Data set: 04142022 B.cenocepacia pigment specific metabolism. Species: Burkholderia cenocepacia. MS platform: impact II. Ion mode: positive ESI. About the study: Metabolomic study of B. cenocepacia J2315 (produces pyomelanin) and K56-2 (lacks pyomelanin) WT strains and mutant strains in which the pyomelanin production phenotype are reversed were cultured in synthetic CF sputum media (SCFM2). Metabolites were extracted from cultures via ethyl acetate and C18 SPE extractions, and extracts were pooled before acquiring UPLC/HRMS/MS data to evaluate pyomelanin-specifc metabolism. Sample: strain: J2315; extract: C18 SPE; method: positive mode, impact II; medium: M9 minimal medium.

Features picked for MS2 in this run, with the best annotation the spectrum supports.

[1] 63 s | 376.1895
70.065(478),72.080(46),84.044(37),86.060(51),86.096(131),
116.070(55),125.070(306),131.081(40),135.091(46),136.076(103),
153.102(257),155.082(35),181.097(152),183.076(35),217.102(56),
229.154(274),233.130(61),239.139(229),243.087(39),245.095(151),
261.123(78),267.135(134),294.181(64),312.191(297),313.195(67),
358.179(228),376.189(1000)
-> Ion C16H30N3O5S+, likely [M+H]+ of C16H29N3O5S; structure open. (p = 0.99).
Fragment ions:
70.065 C4H8N+
72.080 C4H10N+
84.044 C4H6NO+
86.060 C4H8NO+
86.096 C5H12N+
116.070 C5H10NO2+
125.070 C6H9N2O+
131.081 C5H11N2O2+
135.091 C8H11N2+
136.076 C8H10NO+
153.102 C8H13N2O+
155.082 C7H11N2O2+
181.097 C9H13N2O2+
183.076 C8H11N2O3+
229.154 C11H21N2O3+
233.130 C10H21N2O2S+
239.139 C12H19N2O3+
245.095 C10H17N2O3S+
261.123 C14H17N2O3+
312.191 C15H26N3O4+ (loss of CH4OS)
358.179 C16H28N3O4S+ (loss of H2O)
376.189 C16H30N3O5S+ precursor

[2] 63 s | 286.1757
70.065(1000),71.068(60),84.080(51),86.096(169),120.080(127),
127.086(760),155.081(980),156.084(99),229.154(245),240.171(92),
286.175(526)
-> Ion C13H24N3O4+, likely [M+H]+ of C13H23N3O4; structure open. (p = 0.97).
Fragment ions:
70.065 C4H8N+
84.080 C5H10N+
86.096 C5H12N+
120.080 C8H10N+
127.086 C6H11N2O+
155.081 C7H11N2O2+
229.154 C11H21N2O3+ (loss of C2H3NO)
240.171 C12H22N3O2+ (loss of CH2O2)
286.175 C13H24N3O4+ precursor
Chance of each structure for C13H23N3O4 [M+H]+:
Gly-Pro-Ile, CCC(C)C(NC(=O)C1CCCN1C(=O)CN)C(=O)O: 15%
Gly-Pro-Leu, CC(C)CC(NC(=O)C1CCCN1C(=O)CN)C(=O)O: 10%
other: 75%

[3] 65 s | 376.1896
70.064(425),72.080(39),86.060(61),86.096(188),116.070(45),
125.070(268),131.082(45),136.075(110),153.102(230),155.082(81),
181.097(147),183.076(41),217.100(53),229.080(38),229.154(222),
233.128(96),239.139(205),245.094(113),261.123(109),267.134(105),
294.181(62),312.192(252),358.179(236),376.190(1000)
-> Ion C16H30N3O5S+, likely [M+H]+ of C16H29N3O5S; structure open. (p = 0.99).
Fragment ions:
70.064 C4H8N+
72.080 C4H10N+
86.060 C4H8NO+
86.096 C5H12N+
116.070 C5H10NO2+
125.070 C6H9N2O+
131.082 C5H11N2O2+
136.075 C8H10NO+
153.102 C8H13N2O+
155.082 C7H11N2O2+
181.097 C9H13N2O2+
183.076 C8H11N2O3+
217.100 C9H17N2O2S+
229.154 C11H21N2O3+
233.128 C13H17N2O2+
239.139 C12H19N2O3+
245.094 C10H17N2O3S+
261.123 C14H17N2O3+
267.134 C13H19N2O4+
294.181 C15H24N3O3+ (loss of CH6O2S)
358.179 C16H28N3O4S+ (loss of H2O)
376.190 C16H30N3O5S+ precursor

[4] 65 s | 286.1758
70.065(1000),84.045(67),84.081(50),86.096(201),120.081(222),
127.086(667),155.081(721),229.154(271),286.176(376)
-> Ion C13H24N3O4+, likely [M+H]+ of C13H23N3O4; structure open. (p = 0.98).
Fragment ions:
70.065 C4H8N+
84.045 C4H6NO+
84.081 C5H10N+
86.096 C5H12N+
120.081 C8H10N+
127.086 C6H11N2O+
155.081 C7H11N2O2+
229.154 C11H21N2O3+ (loss of C2H3NO)
286.176 C13H24N3O4+ precursor
Chance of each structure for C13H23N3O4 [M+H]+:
Gly-Pro-Ile, CCC(C)C(NC(=O)C1CCCN1C(=O)CN)C(=O)O: 16%
Gly-Pro-Leu, CC(C)CC(NC(=O)C1CCCN1C(=O)CN)C(=O)O: 10%
other: 74%

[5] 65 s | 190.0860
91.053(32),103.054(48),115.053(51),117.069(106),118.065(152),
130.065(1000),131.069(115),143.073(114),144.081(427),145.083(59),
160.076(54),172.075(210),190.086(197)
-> Ion C11H12NO2+, likely [M+H]+ of C11H11NO2; structure open. (p = 0.89).
Fragment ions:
103.054 C8H7+ (loss of C3H5NO2)
115.053 C9H7+ (loss of C2H5NO2)
117.069 C9H9+ (loss of C2H3NO2)
118.065 C8H8N+ (loss of C3H4O2)
130.065 C9H8N+ (loss of C2H4O2)
144.081 C10H10N+ (loss of CH2O2)
160.076 C10H10NO+ (loss of CH2O)
172.075 C11H10NO+ (loss of H2O)
190.086 C11H12NO2+ precursor
Chance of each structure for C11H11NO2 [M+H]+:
2-hydroxy-3-(1H-indol-3-yl)propanal, O=CC(O)Cc1c[nH]c2ccccc12: 25%
2-hydroxy-3-(1H-indol-2-yl)propanal, O=CC(O)Cc1cc2ccccc2[nH]1: 5%
other: 70%

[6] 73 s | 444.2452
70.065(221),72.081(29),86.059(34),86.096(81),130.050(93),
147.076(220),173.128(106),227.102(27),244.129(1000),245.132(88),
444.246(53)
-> Ion C19H34N5O7+, likely [M+H]+ of C19H33N5O7; structure open. (p = 0.96).
Fragment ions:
70.065 C4H8N+
86.096 C5H12N+
130.050 C5H8NO3+
147.076 C5H11N2O3+
173.128 C8H17N2O2+
244.129 C10H18N3O4+
444.246 C19H34N5O7+ precursor

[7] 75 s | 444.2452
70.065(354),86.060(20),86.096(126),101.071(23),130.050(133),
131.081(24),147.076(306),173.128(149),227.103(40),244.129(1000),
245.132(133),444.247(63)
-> Ion C19H34N5O7+, likely [M+H]+ of C19H33N5O7; structure open. (p = 0.96).
Fragment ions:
70.065 C4H8N+
86.096 C5H12N+
130.050 C5H8NO3+
147.076 C5H11N2O3+
173.128 C8H17N2O2+
227.103 C10H15N2O4+
244.129 C10H18N3O4+
444.247 C19H34N5O7+ precursor

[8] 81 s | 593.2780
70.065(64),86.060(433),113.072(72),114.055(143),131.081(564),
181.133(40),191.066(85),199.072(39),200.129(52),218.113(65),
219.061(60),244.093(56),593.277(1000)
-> Composition C23H41N6O12+; not identified further. (p = 0.94).
Fragment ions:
70.065 C4H8N+
86.060 C4H8NO+
113.072 C5H9N2O+
114.055 C5H8NO2+
131.081 C5H11N2O2+
181.133 C10H17N2O+
200.129 C10H18NO3+
218.113 C8H16N3O4+
244.093 C9H14N3O5+
593.277 C23H41N6O12+ precursor

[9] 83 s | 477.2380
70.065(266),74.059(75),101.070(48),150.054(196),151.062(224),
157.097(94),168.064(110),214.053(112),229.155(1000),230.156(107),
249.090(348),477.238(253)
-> Composition C20H37N4O7S+; not identified further. (p = 0.97).
Fragment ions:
70.065 C4H8N+
74.059 C3H8NO+
101.070 C4H9N2O+
150.054 C8H8NO2+
157.097 C7H13N2O2+
168.064 C8H10NO3+
214.053 C9H12NO3S+
229.155 C11H21N2O3+
477.238 C20H37N4O7S+ precursor

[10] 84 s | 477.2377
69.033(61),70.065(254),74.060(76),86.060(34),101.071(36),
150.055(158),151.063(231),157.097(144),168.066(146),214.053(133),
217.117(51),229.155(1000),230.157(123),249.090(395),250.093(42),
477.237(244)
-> Composition C20H37N4O7S+; not identified further. (p = 0.97).
Fragment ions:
69.033 C4H5O+
70.065 C4H8N+
74.060 C3H8NO+
150.055 C8H8NO2+
157.097 C7H13N2O2+
168.066 C8H10NO3+
214.053 C9H12NO3S+
217.117 C9H17N2O4+
229.155 C11H21N2O3+
477.237 C20H37N4O7S+ precursor

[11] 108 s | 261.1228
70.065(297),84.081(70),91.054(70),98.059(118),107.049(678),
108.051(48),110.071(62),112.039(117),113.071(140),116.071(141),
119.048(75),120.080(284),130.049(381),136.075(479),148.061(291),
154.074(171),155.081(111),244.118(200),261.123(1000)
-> Tentative: cyclo(tyrosyl-prolyl) (C14H16N2O3, [M+H]+), O=C1C(Cc2ccc(O)cc2)N=C(O)C2CCCN12, or a close isomer.
Fragment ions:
70.065 C4H8N+
91.054 C7H7+
98.059 C5H8NO+
107.049 C7H7O+
113.071 C5H9N2O+
119.048 C8H7O+
136.075 C8H10NO+
155.081 C7H11N2O2+
261.123 C14H17N2O3+ precursor

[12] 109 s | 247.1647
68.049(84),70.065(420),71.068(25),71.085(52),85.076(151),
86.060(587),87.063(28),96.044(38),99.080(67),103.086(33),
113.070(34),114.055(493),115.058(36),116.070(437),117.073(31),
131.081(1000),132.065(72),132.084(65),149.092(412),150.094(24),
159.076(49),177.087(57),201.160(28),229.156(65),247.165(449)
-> Ion C11H23N2O4+, likely [M+H]+ of C11H22N2O4; structure open. (p = 1.00).
Fragment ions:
68.049 C4H6N+
70.065 C4H8N+
71.085 C5H11+
85.076 C4H9N2+
86.060 C4H8NO+
99.080 C6H11O+
114.055 C5H8NO2+
116.070 C5H10NO2+
131.081 C5H11N2O2+
132.065 C5H10NO3+
149.092 C5H13N2O3+ (loss of C6H10O)
159.076 C6H11N2O3+ (loss of C5H12O)
177.087 C6H13N2O4+ (loss of C5H10)
229.156 C11H21N2O3+ (loss of H2O)
247.165 C11H23N2O4+ precursor
Chance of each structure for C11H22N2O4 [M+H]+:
2-amino-5-[hexanoyl(hydroxy)amino]pentanoic acid, CCCCCC(=O)N(O)CCCC(N)C(=O)O: 19%
other: 81%

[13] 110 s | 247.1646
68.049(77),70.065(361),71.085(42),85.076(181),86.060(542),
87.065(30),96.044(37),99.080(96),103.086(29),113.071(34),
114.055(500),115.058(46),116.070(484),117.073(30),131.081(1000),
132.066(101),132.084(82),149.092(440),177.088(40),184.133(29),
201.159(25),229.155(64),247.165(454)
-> Ion C11H23N2O4+, likely [M+H]+ of C11H22N2O4; structure open. Class: Carboxylic acids and derivatives. (p = 1.00).
Fragment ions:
68.049 C4H6N+
70.065 C4H8N+
71.085 C5H11+
85.076 C4H9N2+
86.060 C4H8NO+
99.080 C6H11O+
114.055 C5H8NO2+
116.070 C5H10NO2+
131.081 C5H11N2O2+
132.066 C5H10NO3+
149.092 C5H13N2O3+ (loss of C6H10O)
229.155 C11H21N2O3+ (loss of H2O)
247.165 C11H23N2O4+ precursor
Chance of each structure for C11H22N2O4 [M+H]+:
2-amino-5-[hexanoyl(hydroxy)amino]pentanoic acid, CCCCCC(=O)N(O)CCCC(N)C(=O)O: 19%
other: 81%

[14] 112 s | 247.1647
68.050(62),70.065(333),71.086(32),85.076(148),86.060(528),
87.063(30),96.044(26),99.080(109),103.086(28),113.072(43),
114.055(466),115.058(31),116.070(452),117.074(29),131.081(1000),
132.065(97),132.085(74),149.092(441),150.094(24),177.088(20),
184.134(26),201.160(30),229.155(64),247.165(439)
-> Ion C11H23N2O4+, likely [M+H]+ of C11H22N2O4; structure open. Class: Carboxylic acids and derivatives. (p = 1.00).
Fragment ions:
68.050 C4H6N+
70.065 C4H8N+
85.076 C4H9N2+
86.060 C4H8NO+
99.080 C6H11O+
113.072 C5H9N2O+
114.055 C5H8NO2+
116.070 C5H10NO2+
131.081 C5H11N2O2+
132.065 C5H10NO3+
149.092 C5H13N2O3+ (loss of C6H10O)
229.155 C11H21N2O3+ (loss of H2O)
247.165 C11H23N2O4+ precursor
Chance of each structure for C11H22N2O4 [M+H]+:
2-amino-5-[hexanoyl(hydroxy)amino]pentanoic acid, CCCCCC(=O)N(O)CCCC(N)C(=O)O: 19%
other: 81%

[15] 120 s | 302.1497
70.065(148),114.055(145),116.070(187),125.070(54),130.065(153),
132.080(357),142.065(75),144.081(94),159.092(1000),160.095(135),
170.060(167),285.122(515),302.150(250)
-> trp-pro, NC(Cc1c[nH]c2ccccc12)C(=O)N1CCCC1C(=O)O or a close isomer (C16H19N3O3, [M+H]+). (p = 0.93).
Fragment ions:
70.065 C4H8N+
114.055 C5H8NO2+
116.070 C5H10NO2+
125.070 C6H9N2O+
130.065 C9H8N+
132.080 C9H10N+
142.065 C10H8N+
144.081 C10H10N+
159.092 C10H11N2+
170.060 C11H8NO+
285.122 C16H17N2O3+ (loss of NH3)
302.150 C16H20N3O3+ precursor
Chance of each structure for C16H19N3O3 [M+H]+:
trp-pro, NC(Cc1c[nH]c2ccccc12)C(=O)N1CCCC1C(=O)O: 93%
other: 7%

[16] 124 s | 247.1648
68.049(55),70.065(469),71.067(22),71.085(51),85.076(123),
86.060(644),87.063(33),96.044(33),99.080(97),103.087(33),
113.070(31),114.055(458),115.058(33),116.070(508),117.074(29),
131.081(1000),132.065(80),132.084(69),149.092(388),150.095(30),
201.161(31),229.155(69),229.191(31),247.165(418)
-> Ion C11H23N2O4+, likely [M+H]+ of C11H22N2O4; structure open. (p = 1.00).
Fragment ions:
68.049 C4H6N+
70.065 C4H8N+
71.085 C5H11+
85.076 C4H9N2+
86.060 C4H8NO+
99.080 C6H11O+
114.055 C5H8NO2+
116.070 C5H10NO2+
131.081 C5H11N2O2+
132.065 C5H10NO3+
149.092 C5H13N2O3+ (loss of C6H10O)
229.155 C11H21N2O3+ (loss of H2O)
247.165 C11H23N2O4+ precursor
Chance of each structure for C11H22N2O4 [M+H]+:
2-amino-5-[hexanoyl(hydroxy)amino]pentanoic acid, CCCCCC(=O)N(O)CCCC(N)C(=O)O: 19%
other: 81%

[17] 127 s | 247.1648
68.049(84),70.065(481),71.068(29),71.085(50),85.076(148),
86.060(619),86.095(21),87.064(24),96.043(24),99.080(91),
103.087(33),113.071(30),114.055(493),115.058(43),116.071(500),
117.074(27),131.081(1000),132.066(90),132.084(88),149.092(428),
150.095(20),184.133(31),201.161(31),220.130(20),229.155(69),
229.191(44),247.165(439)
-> Ion C11H23N2O4+, likely [M+H]+ of C11H22N2O4; structure open. (p = 1.00).
Fragment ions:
68.049 C4H6N+
70.065 C4H8N+
71.085 C5H11+
85.076 C4H9N2+
86.060 C4H8NO+
99.080 C6H11O+
114.055 C5H8NO2+
116.071 C5H10NO2+
131.081 C5H11N2O2+
132.066 C5H10NO3+
149.092 C5H13N2O3+ (loss of C6H10O)
229.155 C11H21N2O3+ (loss of H2O)
247.165 C11H23N2O4+ precursor
Chance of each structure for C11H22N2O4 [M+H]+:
2-amino-5-[hexanoyl(hydroxy)amino]pentanoic acid, CCCCCC(=O)N(O)CCCC(N)C(=O)O: 19%
other: 81%

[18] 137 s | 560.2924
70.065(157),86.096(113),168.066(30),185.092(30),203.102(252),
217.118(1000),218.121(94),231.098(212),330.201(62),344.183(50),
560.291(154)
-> Ion C24H42N5O10+, likely [M+H]+ of C24H41N5O10; structure open. Class: Polypeptides. (p = 0.98).
Fragment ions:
70.065 C4H8N+
86.096 C5H12N+
203.102 C8H15N2O4+
217.118 C9H17N2O4+
231.098 C9H15N2O5+
330.201 C15H28N3O5+
344.183 C15H26N3O6+
560.291 C24H42N5O10+ precursor
Chance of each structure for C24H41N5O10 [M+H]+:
CCC(C)C(NC(=O)C(CCC(=O)O)NC(=O)C(N)C(C)O)C(=O)N1CCCC1C(=O)NC(C(=O)O)C(C)O (in silico): 12%
CC(C)CC(NC(=O)C(CCC(=O)O)NC(=O)C(N)C(C)O)C(=O)N1CCCC1C(=O)NC(C(=O)O)C(C)O (in silico): 7%
other: 81%

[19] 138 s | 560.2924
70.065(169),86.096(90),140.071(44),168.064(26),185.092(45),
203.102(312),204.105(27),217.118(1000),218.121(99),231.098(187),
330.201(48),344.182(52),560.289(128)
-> Ion C24H42N5O10+, likely [M+H]+ of C24H41N5O10; structure open. (p = 0.98).
Fragment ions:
70.065 C4H8N+
86.096 C5H12N+
140.071 C7H10NO2+
185.092 C8H13N2O3+
203.102 C8H15N2O4+
217.118 C9H17N2O4+
231.098 C9H15N2O5+
330.201 C15H28N3O5+
344.182 C15H26N3O6+
560.289 C24H42N5O10+ precursor
Chance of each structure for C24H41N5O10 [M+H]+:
CCC(C)C(NC(=O)C(CCC(=O)O)NC(=O)C(N)C(C)O)C(=O)N1CCCC1C(=O)NC(C(=O)O)C(C)O (in silico): 12%
CC(C)CC(NC(=O)C(CCC(=O)O)NC(=O)C(N)C(C)O)C(=O)N1CCCC1C(=O)NC(C(=O)O)C(C)O (in silico): 7%
other: 81%

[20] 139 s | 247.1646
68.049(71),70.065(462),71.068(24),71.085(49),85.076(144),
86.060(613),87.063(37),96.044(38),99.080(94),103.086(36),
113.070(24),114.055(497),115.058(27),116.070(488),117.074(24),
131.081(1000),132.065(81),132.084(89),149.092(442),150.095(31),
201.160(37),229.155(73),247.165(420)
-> Ion C11H23N2O4+, likely [M+H]+ of C11H22N2O4; structure open. (p = 1.00).
Fragment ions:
68.049 C4H6N+
70.065 C4H8N+
71.085 C5H11+
85.076 C4H9N2+
86.060 C4H8NO+
99.080 C6H11O+
114.055 C5H8NO2+
116.070 C5H10NO2+
131.081 C5H11N2O2+
132.065 C5H10NO3+
149.092 C5H13N2O3+ (loss of C6H10O)
229.155 C11H21N2O3+ (loss of H2O)
247.165 C11H23N2O4+ precursor
Chance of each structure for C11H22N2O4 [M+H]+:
2-amino-5-[hexanoyl(hydroxy)amino]pentanoic acid, CCCCCC(=O)N(O)CCCC(N)C(=O)O: 19%
other: 81%
